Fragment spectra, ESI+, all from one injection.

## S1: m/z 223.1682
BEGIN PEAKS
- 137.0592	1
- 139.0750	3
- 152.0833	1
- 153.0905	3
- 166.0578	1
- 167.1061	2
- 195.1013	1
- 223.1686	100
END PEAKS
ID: Ion C14H23O2+, likely [M+H]+ of C14H22O2; structure open. It comes off at 9.6 min.
Fragment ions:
  137.0592 C8H9O2+ (C6H14 lost)
  139.0750 C8H11O2+ (C6H12 lost)
  152.0833 C9H12O2+•
  153.0905 C9H13O2+ (C5H10 lost)
  167.1061 C10H15O2+ (C4H8 lost)
  223.1686 C14H23O2+ precursor

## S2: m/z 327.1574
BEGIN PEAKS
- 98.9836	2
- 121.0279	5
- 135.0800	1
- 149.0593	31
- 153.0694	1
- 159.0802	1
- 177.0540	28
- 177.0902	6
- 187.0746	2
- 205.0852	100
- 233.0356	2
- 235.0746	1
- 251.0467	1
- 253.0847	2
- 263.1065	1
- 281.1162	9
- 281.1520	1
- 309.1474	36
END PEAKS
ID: Ion formula C20H23O4+; adduct and structure open. Class: Organooxygen compounds. It comes off at 9.4 min.
Fragment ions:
  121.0279 C7H5O2+
  149.0593 C9H9O2+
  177.0540 C10H9O3+
  177.0902 C11H13O2+
  205.0852 C12H13O3+
  281.1162 C18H17O3+ (C2H6O lost)
  309.1474 C20H21O3+ (H2O lost)

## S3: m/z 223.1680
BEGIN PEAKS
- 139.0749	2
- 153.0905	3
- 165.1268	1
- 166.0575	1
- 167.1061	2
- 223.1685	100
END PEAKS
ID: Ion C14H23O2+, likely [M+H]+ of C14H22O2; structure open. It comes off at 8.5 min.
Fragment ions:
  139.0749 C8H11O2+ (C6H12 lost)
  153.0905 C9H13O2+ (C5H10 lost)
  165.1268 C11H17O+ (C3H6O lost)
  167.1061 C10H15O2+ (C4H8 lost)
  223.1685 C14H23O2+ precursor

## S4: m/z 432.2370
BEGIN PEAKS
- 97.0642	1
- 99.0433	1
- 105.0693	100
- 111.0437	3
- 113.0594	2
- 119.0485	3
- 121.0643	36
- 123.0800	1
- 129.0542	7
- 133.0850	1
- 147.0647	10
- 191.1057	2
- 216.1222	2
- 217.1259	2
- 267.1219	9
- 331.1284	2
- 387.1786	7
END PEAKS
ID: Ion C24H34NO6+, likely [M+NH4]+ of C24H30O6; structure open. It comes off at 6.7 min.
Fragment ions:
  105.0693 C8H9+
  121.0643 C8H9O+
  129.0542 C6H9O3+
  147.0647 C6H11O4+
  267.1219 C14H19O5+
  387.1786 C22H27O6+ (C2H7N lost)

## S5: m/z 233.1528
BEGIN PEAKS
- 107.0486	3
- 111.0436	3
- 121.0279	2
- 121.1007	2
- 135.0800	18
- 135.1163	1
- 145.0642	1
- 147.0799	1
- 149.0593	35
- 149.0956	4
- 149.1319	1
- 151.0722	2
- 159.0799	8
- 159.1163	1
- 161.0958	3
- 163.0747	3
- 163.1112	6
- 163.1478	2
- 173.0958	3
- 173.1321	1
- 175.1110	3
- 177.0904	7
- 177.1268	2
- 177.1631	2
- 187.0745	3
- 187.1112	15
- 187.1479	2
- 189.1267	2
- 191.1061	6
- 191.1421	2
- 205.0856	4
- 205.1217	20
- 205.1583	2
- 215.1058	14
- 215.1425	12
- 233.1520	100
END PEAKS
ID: Ion formula C15H21O2+; adduct and structure open. It comes off at 7.5 min.
Fragment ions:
  107.0486 C7H7O+
  111.0436 C6H7O2+
  121.0279 C7H5O2+
  121.1007 C9H13+
  135.0800 C9H11O+ (C6H10O lost)
  147.0799 C10H11O+ (C5H10O lost)
  149.0593 C9H9O2+ (C6H12 lost)
  149.0956 C10H13O+ (C5H8O lost)
  149.1319 C11H17+ (C4H4O2 lost)
  159.0799 C11H11O+ (C4H10O lost)
  159.1163 C12H15+ (C3H6O2 lost)
  161.0958 C11H13O+ (C4H8O lost)
  163.0747 C10H11O2+ (C5H10 lost)
  163.1112 C11H15O+ (C4H6O lost)
  163.1478 C12H19+ (C3H2O2 lost)
  173.0958 C12H13O+ (C3H8O lost)
  175.1110 C12H15O+ (C3H6O lost)
  177.0904 C11H13O2+ (C4H8 lost)
  177.1268 C12H17O+ (C3H4O lost)
  177.1631 C13H21+ (C2O2 lost)
  187.1112 C13H15O+ (C2H6O lost)
  187.1479 C14H19+ (CH2O2 lost)
  189.1267 C13H17O+ (C2H4O lost)
  191.1061 C12H15O2+ (C3H6 lost)
  191.1421 C13H19O+ (C2H2O lost)
  205.1217 C13H17O2+ (C2H4 lost)
  205.1583 C14H21O+ (CO lost)
  215.1425 C15H19O+ (H2O lost)
  233.1520 C15H21O2+ precursor

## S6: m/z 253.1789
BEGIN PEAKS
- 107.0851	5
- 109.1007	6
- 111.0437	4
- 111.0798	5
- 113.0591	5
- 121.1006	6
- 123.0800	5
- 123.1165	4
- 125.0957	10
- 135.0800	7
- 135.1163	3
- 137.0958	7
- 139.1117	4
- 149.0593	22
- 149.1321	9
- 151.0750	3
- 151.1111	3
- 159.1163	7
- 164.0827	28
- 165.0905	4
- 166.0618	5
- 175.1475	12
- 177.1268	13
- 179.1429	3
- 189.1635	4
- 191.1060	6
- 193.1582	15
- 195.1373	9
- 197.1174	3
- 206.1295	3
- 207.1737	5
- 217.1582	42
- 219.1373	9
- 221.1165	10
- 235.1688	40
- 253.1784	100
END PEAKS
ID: Ion C15H25O3+, likely [M+H]+ of C15H24O3; structure open. It comes off at 7.3 min.
Fragment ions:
  107.0851 C8H11+
  109.1007 C8H13+
  111.0437 C6H7O2+
  111.0798 C7H11O+
  113.0591 C6H9O2+
  121.1006 C9H13+
  123.0800 C8H11O+
  123.1165 C9H15+
  125.0957 C8H13O+
  135.0800 C9H11O+
  135.1163 C10H15+
  137.0958 C9H13O+
  139.1117 C9H15O+
  149.1321 C11H17+
  151.0750 C9H11O2+
  151.1111 C10H15O+
  159.1163 C12H15+ (C3H10O3 lost)
  164.0827 C10H12O2+•
  165.0905 C10H13O2+ (C5H12O lost)
  175.1475 C13H19+ (C2H6O3 lost)
  177.1268 C12H17O+ (C3H8O2 lost)
  179.1429 C12H19O+ (C3H6O2 lost)
  189.1635 C14H21+ (CH2O2 + H2O lost)
  191.1060 C12H15O2+ (C3H10O lost)
  193.1582 C13H21O+ (C2H4O2 lost)
  195.1373 C12H19O2+ (C3H6O lost)
  197.1174 C11H17O3+ (C4H8 lost)
  207.1737 C14H23O+ (CH2O2 lost)
  217.1582 C15H21O+ (2 H2O lost)
  219.1373 C14H19O2+ (CH6O lost)
  235.1688 C15H23O2+ (H2O lost)
  253.1784 C15H25O3+ precursor

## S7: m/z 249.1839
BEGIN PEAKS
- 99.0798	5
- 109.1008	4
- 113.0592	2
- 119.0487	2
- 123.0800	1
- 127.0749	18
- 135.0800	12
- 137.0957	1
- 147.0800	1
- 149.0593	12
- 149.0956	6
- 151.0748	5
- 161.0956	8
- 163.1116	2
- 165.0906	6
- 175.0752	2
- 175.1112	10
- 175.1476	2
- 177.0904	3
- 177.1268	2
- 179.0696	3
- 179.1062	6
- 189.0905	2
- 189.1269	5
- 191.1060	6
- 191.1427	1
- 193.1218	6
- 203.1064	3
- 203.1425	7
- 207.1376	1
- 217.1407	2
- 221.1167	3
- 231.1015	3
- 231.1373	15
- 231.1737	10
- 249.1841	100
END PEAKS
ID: Ion C16H25O2+, likely [M+H]+ of C16H24O2; structure open. It comes off at 7.2 min.
Fragment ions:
  99.0798 C6H11O+
  109.1008 C8H13+
  113.0592 C6H9O2+
  119.0487 C8H7O+
  123.0800 C8H11O+
  127.0749 C7H11O2+
  135.0800 C9H11O+
  137.0957 C9H13O+
  147.0800 C10H11O+
  149.0593 C9H9O2+
  149.0956 C10H13O+
  151.0748 C9H11O2+ (C7H14 lost)
  161.0956 C11H13O+ (C5H12O lost)
  163.1116 C11H15O+ (C5H10O lost)
  165.0906 C10H13O2+ (C6H12 lost)
  175.1112 C12H15O+ (C4H10O lost)
  175.1476 C13H19+ (C3H6O2 lost)
  177.0904 C11H13O2+ (C5H12 lost)
  177.1268 C12H17O+ (C4H8O lost)
  179.1062 C11H15O2+ (C5H10 lost)
  189.1269 C13H17O+ (C3H8O lost)
  191.1060 C12H15O2+ (C4H10 lost)
  191.1427 C13H19O+ (C3H6O lost)
  193.1218 C12H17O2+ (C4H8 lost)
  203.1425 C14H19O+ (C2H6O lost)
  207.1376 C13H19O2+ (C3H6 lost)
  231.1737 C16H23O+ (H2O lost)
  249.1841 C16H25O2+ precursor

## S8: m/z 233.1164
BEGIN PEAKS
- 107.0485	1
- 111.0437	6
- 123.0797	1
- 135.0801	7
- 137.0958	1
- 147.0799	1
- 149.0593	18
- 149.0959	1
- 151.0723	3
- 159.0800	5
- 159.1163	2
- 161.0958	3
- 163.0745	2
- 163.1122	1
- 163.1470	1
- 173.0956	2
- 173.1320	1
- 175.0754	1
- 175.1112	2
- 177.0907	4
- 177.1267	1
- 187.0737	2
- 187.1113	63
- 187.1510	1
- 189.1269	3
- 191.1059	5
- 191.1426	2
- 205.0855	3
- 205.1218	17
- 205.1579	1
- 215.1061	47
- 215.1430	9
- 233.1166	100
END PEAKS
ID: Ion C14H17O3+, likely [M+H]+ of C14H16O3; structure open. It comes off at 6.3 min.
Fragment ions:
  111.0437 C6H7O2+
  135.0801 C9H11O+ (C5H6O2 lost)
  149.0593 C9H9O2+ (C5H8O lost)
  159.0800 C11H11O+ (C3H6O2 lost)
  161.0958 C11H13O+ (C3H4O2 lost)
  177.0907 C11H13O2+ (C3H4O lost)
  187.1113 C13H15O+ (CH2O2 lost)
  189.1269 C13H17O+ (CO2 lost)
  191.1059 C12H15O2+ (C2H2O lost)
  205.0855 C12H13O3+ (C2H4 lost)
  205.1218 C13H17O2+ (CO lost)
  215.1061 C14H15O2+ (H2O lost)
  233.1166 C14H17O3+ precursor

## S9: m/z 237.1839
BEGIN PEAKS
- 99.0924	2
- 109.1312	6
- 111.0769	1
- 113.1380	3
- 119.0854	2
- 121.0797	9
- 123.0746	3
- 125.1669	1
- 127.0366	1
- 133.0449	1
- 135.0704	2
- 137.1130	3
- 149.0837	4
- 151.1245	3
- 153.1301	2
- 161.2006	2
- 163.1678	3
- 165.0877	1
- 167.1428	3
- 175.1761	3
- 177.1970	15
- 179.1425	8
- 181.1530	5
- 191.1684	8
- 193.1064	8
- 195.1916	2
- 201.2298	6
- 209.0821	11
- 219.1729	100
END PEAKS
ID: Ion formula C15H25O2+; adduct and structure open. It comes off at 7.6 min.
Fragment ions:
  179.1425 C12H19O+ (C3H6O lost)
  219.1729 C15H23O+ (H2O lost)

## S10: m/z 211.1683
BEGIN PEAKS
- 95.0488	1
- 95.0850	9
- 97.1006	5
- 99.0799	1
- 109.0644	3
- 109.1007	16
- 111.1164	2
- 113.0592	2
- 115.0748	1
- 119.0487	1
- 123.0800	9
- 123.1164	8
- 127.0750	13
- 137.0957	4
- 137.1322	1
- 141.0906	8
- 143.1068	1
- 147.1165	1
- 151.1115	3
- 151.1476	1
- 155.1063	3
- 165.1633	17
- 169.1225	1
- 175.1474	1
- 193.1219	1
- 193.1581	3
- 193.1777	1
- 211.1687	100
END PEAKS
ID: Ion C13H23O2+, likely [M+H]+ of C13H22O2; structure open. It comes off at 8.8 min.
Structure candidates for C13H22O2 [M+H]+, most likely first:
  2-heptyl-3,4-dimethyl-2H-furan-5-one, CCCCCCCC1OC(=O)C(C)=C1C, p=17%
  5-methyl-3-(5-methylheptyl)furan-2(5H)-one, CCC(C)CCCCC1=CC(C)OC1=O, p=4%
  3-nonylideneoxolan-2-one, CCCCCCCCC=C1CCOC1=O, p=3%
  something else, p=76%
Fragment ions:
  95.0488 C6H7O+
  95.0850 C7H11+
  97.1006 C7H13+
  99.0799 C6H11O+
  109.0644 C7H9O+
  109.1007 C8H13+
  111.1164 C8H15+
  113.0592 C6H9O2+ (C7H14 lost)
  123.0800 C8H11O+ (C5H12O lost)
  123.1164 C9H15+ (C4H8O2 lost)
  127.0750 C7H11O2+ (C6H12 lost)
  137.0957 C9H13O+ (C4H10O lost)
  137.1322 C10H17+ (C3H6O2 lost)
  141.0906 C8H13O2+ (C5H10 lost)
  147.1165 C11H15+ (C2H8O2 lost)
  151.1115 C10H15O+ (C3H8O lost)
  151.1476 C11H19+ (C2H4O2 lost)
  155.1063 C9H15O2+ (C4H8 lost)
  165.1633 C12H21+ (CH2O2 lost)
  175.1474 C13H19+ (2 H2O lost)
  193.1581 C13H21O+ (H2O lost)
  211.1687 C13H23O2+ precursor

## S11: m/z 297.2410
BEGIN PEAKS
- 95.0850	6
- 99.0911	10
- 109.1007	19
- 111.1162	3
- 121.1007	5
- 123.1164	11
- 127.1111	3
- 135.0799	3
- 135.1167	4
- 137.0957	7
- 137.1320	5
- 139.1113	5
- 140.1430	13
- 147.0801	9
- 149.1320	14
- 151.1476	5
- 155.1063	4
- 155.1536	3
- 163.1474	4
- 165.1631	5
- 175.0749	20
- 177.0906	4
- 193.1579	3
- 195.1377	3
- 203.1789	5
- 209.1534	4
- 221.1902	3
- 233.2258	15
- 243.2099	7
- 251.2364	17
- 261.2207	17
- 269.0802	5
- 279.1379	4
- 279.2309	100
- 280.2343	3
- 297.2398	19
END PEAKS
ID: Ion formula C18H33O3+; adduct and structure open. It comes off at 8.8 min.
Fragment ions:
  95.0850 C7H11+
  109.1007 C8H13+
  121.1007 C9H13+
  123.1164 C9H15+
  137.0957 C9H13O+
  137.1320 C10H17+
  139.1113 C9H15O+
  147.0801 C10H11O+
  149.1320 C11H17+
  151.1476 C11H19+
  165.1631 C12H21+
  203.1789 C15H23+ (C3H10O3 lost)
  209.1534 C13H21O2+ (C5H12O lost)
  233.2258 C17H29+ (CH2O2 + H2O lost)
  243.2099 C18H27+ (3 H2O lost)
  251.2364 C17H31O+ (CH2O2 lost)
  261.2207 C18H29O+ (2 H2O lost)
  279.2309 C18H31O2+ (H2O lost)
  297.2398 C18H33O3+ precursor

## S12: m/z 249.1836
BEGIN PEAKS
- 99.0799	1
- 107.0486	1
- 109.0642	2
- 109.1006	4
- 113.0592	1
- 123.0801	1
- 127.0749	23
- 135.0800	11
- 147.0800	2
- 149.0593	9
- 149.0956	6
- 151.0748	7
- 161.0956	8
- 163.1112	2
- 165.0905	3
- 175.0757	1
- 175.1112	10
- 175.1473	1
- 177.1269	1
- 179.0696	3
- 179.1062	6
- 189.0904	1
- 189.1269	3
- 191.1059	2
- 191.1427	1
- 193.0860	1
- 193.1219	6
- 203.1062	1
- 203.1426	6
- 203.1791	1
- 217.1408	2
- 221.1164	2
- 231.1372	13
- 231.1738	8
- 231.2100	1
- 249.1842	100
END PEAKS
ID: Ion C16H25O2+, likely [M+H]+ of C16H24O2; structure open. It comes off at 8.4 min.
Fragment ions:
  107.0486 C7H7O+
  109.0642 C7H9O+
  109.1006 C8H13+
  113.0592 C6H9O2+
  123.0801 C8H11O+
  127.0749 C7H11O2+
  135.0800 C9H11O+
  147.0800 C10H11O+
  149.0593 C9H9O2+
  149.0956 C10H13O+
  151.0748 C9H11O2+ (C7H14 lost)
  161.0956 C11H13O+ (C5H12O lost)
  163.1112 C11H15O+ (C5H10O lost)
  165.0905 C10H13O2+ (C6H12 lost)
  175.1112 C12H15O+ (C4H10O lost)
  175.1473 C13H19+ (C3H6O2 lost)
  177.1269 C12H17O+ (C4H8O lost)
  179.1062 C11H15O2+ (C5H10 lost)
  189.1269 C13H17O+ (C3H8O lost)
  191.1059 C12H15O2+ (C4H10 lost)
  191.1427 C13H19O+ (C3H6O lost)
  193.1219 C12H17O2+ (C4H8 lost)
  203.1426 C14H19O+ (C2H6O lost)
  203.1791 C15H23+ (CH2O2 lost)
  231.1738 C16H23O+ (H2O lost)
  249.1842 C16H25O2+ precursor

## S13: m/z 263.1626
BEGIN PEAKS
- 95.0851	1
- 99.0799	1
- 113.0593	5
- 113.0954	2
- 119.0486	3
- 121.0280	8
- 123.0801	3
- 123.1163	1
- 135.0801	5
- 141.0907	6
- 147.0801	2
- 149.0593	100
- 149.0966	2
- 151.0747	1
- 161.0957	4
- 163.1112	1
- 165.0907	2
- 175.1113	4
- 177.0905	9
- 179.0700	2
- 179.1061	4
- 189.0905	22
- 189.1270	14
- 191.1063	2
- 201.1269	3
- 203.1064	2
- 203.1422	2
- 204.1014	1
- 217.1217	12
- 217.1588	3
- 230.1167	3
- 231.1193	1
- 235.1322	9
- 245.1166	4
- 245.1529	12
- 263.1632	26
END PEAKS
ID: Ion C16H23O3+, likely [M+H]+ of C16H22O3; structure open. It comes off at 7.3 min.
Fragment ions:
  113.0593 C6H9O2+
  121.0280 C7H5O2+
  135.0801 C9H11O+
  141.0907 C8H13O2+
  149.0593 C9H9O2+
  175.1113 C12H15O+ (C4H8O2 lost)
  177.0905 C11H13O2+ (C5H10O lost)
  189.0905 C12H13O2+ (C4H10O lost)
  189.1270 C13H17O+ (C3H6O2 lost)
  217.1217 C14H17O2+ (C2H6O lost)
  235.1322 C14H19O3+ (C2H4 lost)
  245.1529 C16H21O2+ (H2O lost)
  263.1632 C16H23O3+ precursor

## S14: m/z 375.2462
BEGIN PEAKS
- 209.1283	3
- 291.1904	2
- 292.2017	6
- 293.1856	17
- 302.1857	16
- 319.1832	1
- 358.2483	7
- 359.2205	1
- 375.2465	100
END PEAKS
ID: Not annotated. It comes off at 8.8 min.

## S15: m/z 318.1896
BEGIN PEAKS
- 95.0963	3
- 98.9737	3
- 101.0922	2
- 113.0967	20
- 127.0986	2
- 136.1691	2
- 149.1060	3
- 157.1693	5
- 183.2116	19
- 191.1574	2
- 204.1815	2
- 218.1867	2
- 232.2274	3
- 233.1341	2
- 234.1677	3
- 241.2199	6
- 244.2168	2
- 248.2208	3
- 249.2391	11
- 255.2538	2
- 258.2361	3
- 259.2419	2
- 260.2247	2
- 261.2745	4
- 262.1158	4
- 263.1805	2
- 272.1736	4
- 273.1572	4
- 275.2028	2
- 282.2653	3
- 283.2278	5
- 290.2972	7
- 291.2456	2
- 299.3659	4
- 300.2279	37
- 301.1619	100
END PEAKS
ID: No annotation. It comes off at 8.1 min.

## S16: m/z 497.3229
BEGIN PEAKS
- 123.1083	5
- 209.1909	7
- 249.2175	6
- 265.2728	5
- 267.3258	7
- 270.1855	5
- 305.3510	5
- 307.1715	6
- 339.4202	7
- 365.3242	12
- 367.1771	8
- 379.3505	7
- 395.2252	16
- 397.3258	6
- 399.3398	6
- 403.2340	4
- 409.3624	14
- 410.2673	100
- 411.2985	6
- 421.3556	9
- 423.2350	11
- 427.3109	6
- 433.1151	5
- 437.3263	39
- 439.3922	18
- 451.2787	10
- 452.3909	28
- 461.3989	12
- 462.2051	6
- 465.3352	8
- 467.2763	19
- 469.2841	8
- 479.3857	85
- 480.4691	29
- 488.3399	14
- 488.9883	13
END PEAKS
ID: Unassigned. It comes off at 9.3 min.

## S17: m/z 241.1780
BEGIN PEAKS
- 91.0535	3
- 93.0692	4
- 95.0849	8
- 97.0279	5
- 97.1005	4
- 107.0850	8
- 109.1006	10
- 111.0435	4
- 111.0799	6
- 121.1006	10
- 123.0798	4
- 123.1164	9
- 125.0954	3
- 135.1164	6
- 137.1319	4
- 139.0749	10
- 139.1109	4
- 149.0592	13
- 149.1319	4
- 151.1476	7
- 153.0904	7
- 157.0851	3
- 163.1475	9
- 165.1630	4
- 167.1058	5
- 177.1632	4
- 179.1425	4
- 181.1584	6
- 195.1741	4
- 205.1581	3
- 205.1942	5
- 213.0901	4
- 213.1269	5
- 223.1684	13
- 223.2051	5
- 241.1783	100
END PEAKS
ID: Ion formula C14H25O3+; adduct and structure open. It comes off at 9.1 min.
Fragment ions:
  91.0535 C7H7+
  93.0692 C7H9+
  95.0849 C7H11+
  97.0279 C5H5O2+
  97.1005 C7H13+
  107.0850 C8H11+
  109.1006 C8H13+
  111.0435 C6H7O2+
  111.0799 C7H11O+
  121.1006 C9H13+
  123.0798 C8H11O+
  123.1164 C9H15+
  125.0954 C8H13O+
  135.1164 C10H15+
  137.1319 C10H17+
  139.0749 C8H11O2+
  139.1109 C9H15O+
  149.1319 C11H17+ (C3H8O3 lost)
  151.1476 C11H19+ (C3H6O3 lost)
  153.0904 C9H13O2+ (C5H12O lost)
  157.0851 C8H13O3+ (C6H12 lost)
  163.1475 C12H19+ (C2H6O3 lost)
  165.1630 C12H21+ (C2H4O3 lost)
  167.1058 C10H15O2+ (C4H10O lost)
  177.1632 C13H21+ (CH2O2 + H2O lost)
  179.1425 C12H19O+ (C2H6O2 lost)
  181.1584 C12H21O+ (C2H4O2 lost)
  195.1741 C13H23O+ (CH2O2 lost)
  205.1581 C14H21O+ (2 H2O lost)
  223.1684 C14H23O2+ (H2O lost)
  241.1783 C14H25O3+ precursor

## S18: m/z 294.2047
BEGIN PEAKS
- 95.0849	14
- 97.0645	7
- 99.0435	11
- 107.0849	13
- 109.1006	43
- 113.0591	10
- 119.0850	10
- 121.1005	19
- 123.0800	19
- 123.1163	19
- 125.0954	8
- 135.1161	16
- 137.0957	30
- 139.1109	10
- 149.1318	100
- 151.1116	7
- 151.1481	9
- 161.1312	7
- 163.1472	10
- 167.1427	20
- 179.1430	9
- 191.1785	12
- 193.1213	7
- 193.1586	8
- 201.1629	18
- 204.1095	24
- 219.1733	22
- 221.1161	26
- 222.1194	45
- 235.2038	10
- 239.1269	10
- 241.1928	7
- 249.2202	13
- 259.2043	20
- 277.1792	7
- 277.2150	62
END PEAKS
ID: Ion formula C17H28NO3+; adduct and structure open. It comes off at 8.6 min.
Fragment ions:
  95.0849 C7H11+
  97.0645 C6H9O+
  99.0435 C5H7O2+
  107.0849 C8H11+
  109.1006 C8H13+
  113.0591 C6H9O2+
  119.0850 C9H11+
  121.1005 C9H13+
  123.0800 C8H11O+
  123.1163 C9H15+
  125.0954 C8H13O+
  135.1161 C10H15+
  137.0957 C9H13O+
  139.1109 C9H15O+
  149.1318 C11H17+
  151.1116 C10H15O+
  151.1481 C11H19+
  161.1312 C12H17+
  163.1472 C12H19+
  167.1427 C11H19O+
  179.1430 C12H19O+
  191.1785 C14H23+
  193.1213 C12H17O2+
  193.1586 C13H21O+
  201.1629 C15H21+ (C2H7NO3 lost)
  219.1733 C15H23O+ (C2H5NO2 lost)
  221.1161 C13H17O3+ (C4H11N lost)
  235.2038 C16H27O+ (CHNO2 lost)
  277.1792 C17H25O3+ (NH3 lost)

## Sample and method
Source: Homo sapiens
Mass spectrometer: LTQ Orbitrap Velos
Study design: Primary human microvascular endothelial cells were infected with icMERS-CoV or mock-treated, and lipids were profiled over a 0 to 48 h time course. The design compares infected cells with time-matched mock controls to capture the host lipidome response.
Extract: MPLEx chloroform phase (lipids)
Treatment: icMERS-CoV infection
Material: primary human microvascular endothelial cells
Time: 12 h
Method: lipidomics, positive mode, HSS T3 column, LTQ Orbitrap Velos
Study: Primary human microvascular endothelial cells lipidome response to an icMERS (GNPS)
